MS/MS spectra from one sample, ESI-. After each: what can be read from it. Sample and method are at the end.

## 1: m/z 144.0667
{"data": {"58.0296": [100, "C2H4NO- (loss of C4H6O2)"], "98.1323": 21, "102.0562": [79, "C4H8NO2- (loss of C2H2O)"]}}
Assignment: C6H10NO3-; most likely C6H11NO3 as [M-H]-. No structure assigned. Likely class: Carboxylic acids and derivatives. (p = 0.98). tR 9.0 min. CE 37.
Candidates for C6H11NO3 [M-H]-, with the chance of each: 4-acetamidobutanoate, CC(=O)NCCCC(=O)O 0.41; 2-acetamidobutanoic acid, CCC(NC(C)=O)C(=O)O 0.17; none of these 0.42

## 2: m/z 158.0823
{"data": {"59.0136": [100, "C2H3O2- (loss of C5H9NO)"], "63.8929": 10, "74.0248": [23, "C2H4NO2- (loss of C5H8O)"], "93.9843": 11}}
Assignment: C7H12NO3-; most likely C7H13NO3 as [M-H]-. No structure assigned. (p = 0.90). tR 9.0 min. CE 37.

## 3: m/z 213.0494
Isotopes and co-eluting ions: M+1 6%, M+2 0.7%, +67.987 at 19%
{"data": {"127.0514": [14, "C5H7N2O2- (loss of CH3NaO3)"], "128.0354": [5, "C5H6NO3- (loss of CH4NNaO2)"], "145.0620": [100, "C5H9N2O3- (loss of CHNaO2)"]}}
Assignment: C6H10N2NaO5-; most likely C5H10N2O3 as [M-H+HCOONa]-. No structure assigned. This ion alone may not settle the call. (p = 0.90). tR 9.4 min. CE 37.

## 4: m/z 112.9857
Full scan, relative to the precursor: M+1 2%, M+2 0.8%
{"data": {"58.8901": 3, "68.9958": [100, "CF3- (loss of CO2)"], "84.9908": [9, "CF3O- (loss of CO)"], "112.9858": [4, "C2F3O2- precursor"]}}
Assignment: C2F3O2-; most likely C2HF3O2 as [M-H]-. No structure assigned. (p = 0.98). tR 9.6 min. CE 37.
Candidates for C2HF3O2 [M-H]-, with the chance of each: Trifluoroacetic acid, O=C(O)C(F)(F)F 0.49; 2,2-difluoro-2-hydroxyacetyl fluoride, O=C(F)C(O)(F)F 0.15; fluoro 2,2-difluoroacetate, O=C(OF)C(F)F 0.03; none of these 0.33

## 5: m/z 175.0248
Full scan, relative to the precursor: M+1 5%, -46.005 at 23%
{"data": {"51.0266": 7, "59.0136": [38, "C2H3O2-"], "71.0139": [32, "C3H3O2-"], "79.8734": 6, "87.0087": [78, "C3H3O3- (loss of C3H4O3)"], "102.0561": 37, "103.0594": 53, "115.0039": [100, "C4H3O4- (loss of C2H4O2)"], "132.1477": 6, "175.0252": [45, "C6H7O6- precursor"]}}
Assignment: The ion is C6H7O6-. (p = 1.00). tR 9.8 min. CE 37.

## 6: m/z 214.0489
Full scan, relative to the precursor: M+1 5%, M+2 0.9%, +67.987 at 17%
{"data": {"78.9590": [100, "O3P-"], "140.0118": [72, "C2H7NO4P- (loss of C3H6O2)"], "152.9959": [22, "C3H6O5P- (loss of C2H7NO)"], "214.0488": [77, "C5H13NO6P- precursor"]}}
Assignment: The ion is C5H13NO6P-. (p = 1.00). tR 10.1 min. CE 37.

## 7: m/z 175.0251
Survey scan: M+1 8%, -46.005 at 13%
{"data": {"59.0137": [26, "C2H3O2-"], "71.0137": [36, "C3H3O2-"], "71.0602": 25, "87.0088": [63, "C3H3O3- (loss of C3H4O3)"], "102.0561": 36, "103.0595": 43, "115.0039": [100, "C4H3O4- (loss of C2H4O2)"], "175.0250": [34, "C6H7O6- precursor"]}}
Assignment: The ion is C6H7O6-. (p = 1.00). tR 10.2 min. CE 37.

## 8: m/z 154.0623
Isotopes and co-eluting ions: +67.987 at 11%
{"data": {"56.9701": 13, "59.9764": 12, "93.0459": [33, "C5H5N2- (loss of CH3NO2)"], "137.0360": [18, "C6H5N2O2- (loss of NH3)"], "154.0630": [100, "C6H8N3O2- precursor"]}}
Assignment: C6H8N3O2-; most likely C6H9N3O2 as [M-H]-. No structure assigned. Likely class: Carboxylic acids and derivatives. (p = 0.99). tR 10.4 min. CE 37.
Candidates for C6H9N3O2 [M-H]-, with the chance of each: histidine, NC(Cc1c[nH]cn1)C(=O)O 0.48; 3-Imidazolyl-alanine, NC(Cc1ncc[nH]1)C(=O)O 0.13; none of these 0.39

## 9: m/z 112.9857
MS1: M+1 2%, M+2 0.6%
{"data": {"50.9667": 5, "66.0370": 5, "68.9959": [100, "CF3- (loss of CO2)"], "80.0198": 4, "84.9909": [7, "CF3O- (loss of CO)"]}}
Assignment: C2F3O2-; most likely C2HF3O2 as [M-H]-. No structure assigned. (p = 0.99). tR 10.4 min. CE 37.
Candidates for C2HF3O2 [M-H]-, with the chance of each: Trifluoroacetic acid, O=C(O)C(F)(F)F 0.44; 2,2-difluoro-2-hydroxyacetyl fluoride, O=C(F)C(O)(F)F 0.17; fluoro 2,2-difluoroacetate, O=C(OF)C(F)F 0.03; none of these 0.36

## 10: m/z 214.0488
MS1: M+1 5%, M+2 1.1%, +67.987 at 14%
{"data": {"78.9591": [100, "O3P-"], "140.0119": [73, "C2H7NO4P- (loss of C3H6O2)"], "152.9960": [24, "C3H6O5P- (loss of C2H7NO)"], "214.0490": [82, "C5H13NO6P- precursor"]}}
Assignment: The ion is C5H13NO6P-. (p = 1.00). tR 10.5 min. CE 37.

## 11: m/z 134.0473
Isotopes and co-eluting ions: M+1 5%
{"data": {"65.0144": [4, "C3HN2- (loss of C2H3N3)"], "92.0254": [7, "C4H2N3- (loss of CH2N2)"], "107.0362": [32, "C4H3N4- (loss of HCN)"], "134.0472": [100, "C5H4N5- precursor"]}}
Assignment: Best structure, with high confidence: Adenine, Nc1nc[nH]c2ncnc1-2 (C5H5N5, [M-H]-). (p = 0.95). tR 10.5 min. CE 37.
Candidates for C5H5N5 [M-H]-, with the chance of each: Adenine, Nc1nc[nH]c2ncnc1-2 0.95; none of these 0.05

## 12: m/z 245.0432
{"data": {"57.0003": 6, "77.9486": 6, "78.9591": [75, "O3P-"], "84.9738": 6, "152.9958": [95, "C3H6O5P- (loss of C3H8O3)"], "171.0066": [33, "C3H8O6P- (loss of C3H6O2)"], "245.0432": [100, "C6H14O8P- precursor"]}}
Assignment: The ion is C6H14O8P-. (p = 1.00). tR 10.8 min. CE 37.

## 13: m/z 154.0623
{"data": {"83.0504": [28, "C5H7O- (loss of CHN3O)"], "90.0242": 20, "93.0461": [43, "C5H5N2- (loss of CH3NO2)"], "105.8631": 25, "139.0547": 22, "154.0621": [100, "C6H8N3O2- precursor"]}}
Assignment: C6H8N3O2-; most likely C6H9N3O2 as [M-H]-. No structure assigned. (p = 0.96). tR 10.8 min. CE 37.
Candidates for C6H9N3O2 [M-H]-, with the chance of each: histidine, NC(Cc1c[nH]cn1)C(=O)O 0.36; 2-(2-amino-1H-pyrazin-2-yl)acetic acid, NC1(CC(=O)O)C=NC=CN1 0.06; 2-(aminomethyl)-1H-pyrimidine-2-carboxylic acid, NCC1(C(=O)O)N=CC=CN1 0.06; none of these 0.52

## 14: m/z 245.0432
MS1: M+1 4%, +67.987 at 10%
{"data": {"78.9590": [100, "O3P-"], "96.9696": 4, "152.9959": [69, "C3H6O5P- (loss of C3H8O3)"], "171.0068": [23, "C3H8O6P- (loss of C3H6O2)"], "245.0433": [97, "C6H14O8P- precursor"]}}
Assignment: The ion is C6H14O8P-. (p = 1.00). tR 11.2 min. CE 37.

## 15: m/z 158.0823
{"data": {"65.9488": 16, "72.0454": [100, "C3H6NO- (loss of C4H6O2)"], "86.0612": [24, "C4H8NO- (loss of C3H4O2)"], "91.0257": 17, "97.0659": [17, "C6H9O- (loss of CH3NO2)"], "154.1505": 20, "158.0827": [29, "C7H12NO3- precursor"]}}
Assignment: The ion is C7H12NO3-. (p = 0.97). tR 12.8 min. CE 37.

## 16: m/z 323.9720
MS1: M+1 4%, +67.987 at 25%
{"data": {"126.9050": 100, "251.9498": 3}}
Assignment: No confident match or formula. tR 15.0 min. CE 37.

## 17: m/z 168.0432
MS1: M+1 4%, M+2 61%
{"data": {"78.9592": [100, "O3P- (loss of C4H11NO)"], "168.0441": [4, "C4H11NO4P- precursor"]}}
Assignment: C4H11NO4P-; most likely C4H12NO4P as [M-H]-. No structure assigned. (p = 0.93). tR 16.6 min. CE 37.
Candidates for C4H12NO4P [M-H]-, with the chance of each: Demanyl phosphate, CN(C)CCOP(=O)(O)O 0.36; (2-amino-2-methylpropyl) dihydrogen phosphate, CC(C)(N)COP(=O)(O)O 0.05; none of these 0.59

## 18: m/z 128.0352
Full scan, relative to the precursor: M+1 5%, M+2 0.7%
{"data": {"56.9037": 1, "82.0299": [4, "C4H4NO- (loss of CH2O2)"], "84.0459": [1, "C4H6NO- (loss of CO2)"], "128.0354": [100, "C5H6NO3- precursor"]}}
Assignment: The ion is C5H6NO3-. (p = 1.00). tR 17.2 min. CE 37.

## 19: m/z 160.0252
{"data": {"59.0137": [100, "C2H3O2-"], "71.0139": [49, "C3H3O2- (loss of C2H3NO3)"], "74.0248": [19, "C2H4NO2- (loss of C3H2O3)"], "85.0295": [12, "C4H5O2- (loss of CHNO3)"], "98.0247": [70, "C4H4NO2- (loss of CH2O3)"], "105.9838": 8, "143.1624": 9}}
Assignment: C5H6NO5-; most likely C5H7NO5 as [M-H]-. No structure assigned. (p = 0.97). tR 17.3 min. CE 37.
Candidates for C5H7NO5 [M-H]-, with the chance of each: 2-nitrosopentanedioic acid, O=NC(CCC(=O)O)C(=O)O 0.21; none of these 0.79

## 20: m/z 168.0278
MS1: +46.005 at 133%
{"data": {"98.0246": [5, "C4H4NO2- (loss of CH3NaO2)"], "100.0404": [64, "C4H6NO2- (loss of CHNaO2)"], "140.0328": [8, "C4H7NNaO3- (loss of CO)"], "168.0279": [100, "C5H7NNaO4- precursor"]}}
Assignment: C5H7NNaO4-; most likely C5H9NO4 as [M+Na-2H]-. No structure assigned. This ion alone may not settle the call. (p = 0.92). tR 17.4 min. CE 37.

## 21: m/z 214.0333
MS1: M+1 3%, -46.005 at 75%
{"data": {"100.0405": [5, "C4H6NO2-"], "102.0561": [32, "C4H8NO2-"], "128.0353": [27, "C5H6NO3- (loss of CH3NaO3)"], "146.0460": [100, "C5H8NO4- (loss of CHNaO2)"], "168.0279": [49, "C5H7NNaO4- (loss of CH2O2)"]}}
Assignment: The ion is C6H9NNaO6-. This ion alone may not settle the call. (p = 0.93). tR 17.4 min. CE 37.

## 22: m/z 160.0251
{"data": {"59.0137": [100, "C2H3O2-"], "71.0139": [37, "C3H3O2- (loss of C2H3NO3)"], "74.0249": [39, "C2H4NO2- (loss of C3H2O3)"], "85.0295": [11, "C4H5O2- (loss of CHNO3)"], "98.0248": [39, "C4H4NO2- (loss of CH2O3)"]}}
Assignment: C5H6NO5-; most likely C5H7NO5 as [M-H]-. No structure assigned. (p = 0.97). tR 17.7 min. CE 37.
Candidates for C5H7NO5 [M-H]-, with the chance of each: 2-nitrosopentanedioic acid, O=NC(CCC(=O)O)C(=O)O 0.21; none of these 0.79

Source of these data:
Sample origin: Mus musculus
Mass spectrometer: Thermo Q Exactive Plus Orbitrap
Preparation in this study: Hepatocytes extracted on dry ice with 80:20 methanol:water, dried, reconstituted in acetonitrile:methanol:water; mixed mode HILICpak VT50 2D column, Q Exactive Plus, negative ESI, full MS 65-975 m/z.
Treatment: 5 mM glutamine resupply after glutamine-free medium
Time: 60 min after glutamine
Material: primary hepatocytes
Genotype: wild type
This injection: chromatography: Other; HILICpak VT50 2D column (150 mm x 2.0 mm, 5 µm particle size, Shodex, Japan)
Title: GLS2KO vs WT mouse hepatocytes
Repository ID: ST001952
